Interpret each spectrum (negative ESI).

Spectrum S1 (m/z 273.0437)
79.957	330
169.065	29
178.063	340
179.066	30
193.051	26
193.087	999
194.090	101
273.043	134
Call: Likely formula C11H14O6S ([M-H]-, ion C11H13O6S-). CE 25.
Candidates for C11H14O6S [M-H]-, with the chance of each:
[4-(4-hydroxybut-1-enyl)-2-methoxyphenyl] hydrogen sulfate, COc1cc(C=CCCO)ccc1OS(=O)(=O)O, p=0.11
COc1cc(C=CC(C)O)ccc1OS(=O)(=O)O (in silico), p=0.06
other, p=0.83

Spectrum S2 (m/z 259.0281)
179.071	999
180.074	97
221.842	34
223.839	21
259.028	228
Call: Likely formula C10H12O6S ([M-H]-, ion C10H11O6S-). CE 25.

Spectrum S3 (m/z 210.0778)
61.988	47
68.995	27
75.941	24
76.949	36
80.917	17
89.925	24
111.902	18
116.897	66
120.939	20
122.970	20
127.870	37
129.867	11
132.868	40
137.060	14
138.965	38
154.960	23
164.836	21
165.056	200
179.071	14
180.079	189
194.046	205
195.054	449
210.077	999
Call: The ion is C10H12NO4-. CE 40.

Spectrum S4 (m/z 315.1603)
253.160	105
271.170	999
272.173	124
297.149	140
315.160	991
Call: Likely formula C19H24O4 ([M-H]-, ion C19H23O4-). CE 25.
Candidates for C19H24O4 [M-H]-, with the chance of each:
gibberellin A9, C=C1CC23CC1CCC2C12CCCC(C)(C(=O)O1)C2C3C(=O)O, p=0.11
other, p=0.89

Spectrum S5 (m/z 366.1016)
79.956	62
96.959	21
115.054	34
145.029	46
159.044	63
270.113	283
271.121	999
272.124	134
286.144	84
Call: Likely formula C17H21NO6S ([M-H]-, ion C17H20NO6S-). CE 50.
Candidates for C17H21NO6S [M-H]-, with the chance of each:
COc1cc(C=CC=CC(=O)N2CCCCC2)ccc1OS(=O)(=O)O (in silico), p=0.12
COc1ccc(C=CC=CC(=O)N2CCCCC2)cc1OS(=O)(=O)O (in silico), p=0.03
other, p=0.85

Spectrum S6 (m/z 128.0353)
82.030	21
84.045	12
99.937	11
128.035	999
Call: The ion is C5H6NO3-. CE 25.

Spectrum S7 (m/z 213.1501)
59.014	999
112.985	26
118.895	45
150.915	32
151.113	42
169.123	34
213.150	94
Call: Likely formula C12H22O3 ([M-H]-, ion C12H21O3-). CE 25.

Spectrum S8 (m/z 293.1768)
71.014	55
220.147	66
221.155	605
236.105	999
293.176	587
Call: Likely formula C17H26O4 ([M-H]-, ion C17H25O4-). CE 15.
Candidates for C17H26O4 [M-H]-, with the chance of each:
CC(C)(C)C1=CC(O)(CCC(=O)O)C=C(C(C)(C)C)C1=O, p=0.37
CCOC(=O)C1=CC(O)(C(C)(C)C)C(=O)C(C(C)(C)C)=C1, p=0.04
(3,5-ditert-butyl-4-hydroxyphenyl) 3-hydroxypropanoate, CC(C)(C)c1cc(OC(=O)CCO)cc(C(C)(C)C)c1O, p=0.04
other, p=0.55

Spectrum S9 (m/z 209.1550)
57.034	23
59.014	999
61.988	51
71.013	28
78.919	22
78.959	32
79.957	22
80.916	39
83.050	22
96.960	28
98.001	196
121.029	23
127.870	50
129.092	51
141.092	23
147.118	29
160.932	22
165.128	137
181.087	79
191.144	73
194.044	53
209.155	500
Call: Likely formula C13H22O2 ([M-H]-, ion C13H21O2-). CE 30.

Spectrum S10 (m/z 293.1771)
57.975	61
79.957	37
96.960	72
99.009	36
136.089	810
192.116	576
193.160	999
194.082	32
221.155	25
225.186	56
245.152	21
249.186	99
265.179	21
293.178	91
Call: Likely formula C17H26O4 ([M-H]-, ion C17H25O4-). CE 40.

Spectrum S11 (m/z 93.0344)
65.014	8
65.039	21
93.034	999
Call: The ion is C6H5O-. CE 25.

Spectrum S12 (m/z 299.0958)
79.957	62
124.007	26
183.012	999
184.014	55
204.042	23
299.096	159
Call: Likely formula C14H20O5S ([M-H]-, ion C14H19O5S-). Likely class: Benzene and substituted derivatives. CE 50.
Candidates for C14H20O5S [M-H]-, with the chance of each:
5-(4-sulfophenyl)octanoic acid, CCCC(CCCC(=O)O)c1ccc(S(=O)(=O)O)cc1, p=0.43
SPA-8C, CCC(CCCCC(=O)O)c1ccc(S(=O)(=O)O)cc1, p=0.11
other, p=0.46

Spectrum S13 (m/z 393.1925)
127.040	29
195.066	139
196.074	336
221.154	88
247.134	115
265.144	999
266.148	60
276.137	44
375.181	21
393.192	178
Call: Likely formula C21H30O7 ([M-H]-, ion C21H29O7-). CE 25.

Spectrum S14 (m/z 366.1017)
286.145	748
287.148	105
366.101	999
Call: Likely formula C17H21NO6S ([M-H]-, ion C17H20NO6S-). CE 20.

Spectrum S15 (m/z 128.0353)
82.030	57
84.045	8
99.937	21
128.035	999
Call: The ion is C5H6NO3-. CE 30.

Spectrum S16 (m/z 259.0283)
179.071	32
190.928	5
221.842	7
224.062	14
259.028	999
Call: Likely formula C10H12O6S ([M-H]-, ion C10H11O6S-). CE 10.
Candidates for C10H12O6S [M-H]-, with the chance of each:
propyl 4-hydroxybenzoate sulfate, CCCOC(=O)c1ccc(OS(=O)(=O)O)cc1, p=0.05
O=C(O)CCCc1ccc(OS(=O)(=O)O)cc1 (in silico), p=0.04
COC(=O)CCc1ccc(OS(=O)(=O)O)cc1 (in silico), p=0.03
other, p=0.88

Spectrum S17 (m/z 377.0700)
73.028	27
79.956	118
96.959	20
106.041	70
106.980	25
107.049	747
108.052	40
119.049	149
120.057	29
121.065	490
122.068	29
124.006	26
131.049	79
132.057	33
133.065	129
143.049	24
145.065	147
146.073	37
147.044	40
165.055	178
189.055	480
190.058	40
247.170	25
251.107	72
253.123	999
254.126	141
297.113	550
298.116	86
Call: Likely formula C18H18O7S ([M-H]-, ion C18H17O7S-). CE 50.
Candidates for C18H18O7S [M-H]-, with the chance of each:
Enterolactone 3''-sulfate, O=C1OCC(Cc2cccc(OS(=O)(=O)O)c2)C1Cc1cccc(O)c1, p=0.30
Enterolactone 3'-sulfate, O=C1OCC(Cc2cccc(O)c2)C1Cc1cccc(OS(=O)(=O)O)c1, p=0.16
other, p=0.54

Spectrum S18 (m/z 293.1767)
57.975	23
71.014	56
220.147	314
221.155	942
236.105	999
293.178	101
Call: Likely formula C17H26O4 ([M-H]-, ion C17H25O4-). CE 25.
Candidates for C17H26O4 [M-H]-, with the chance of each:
CC(C)(C)C1=CC(O)(CCC(=O)O)C=C(C(C)(C)C)C1=O, p=0.37
CCOC(=O)C1=CC(O)(C(C)(C)C)C(=O)C(C(C)(C)C)=C1, p=0.04
(3,5-ditert-butyl-4-hydroxyphenyl) 3-hydroxypropanoate, CC(C)(C)c1cc(OC(=O)CCO)cc(C(C)(C)C)c1O, p=0.04
other, p=0.55

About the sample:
Study organism: Homo sapiens
Data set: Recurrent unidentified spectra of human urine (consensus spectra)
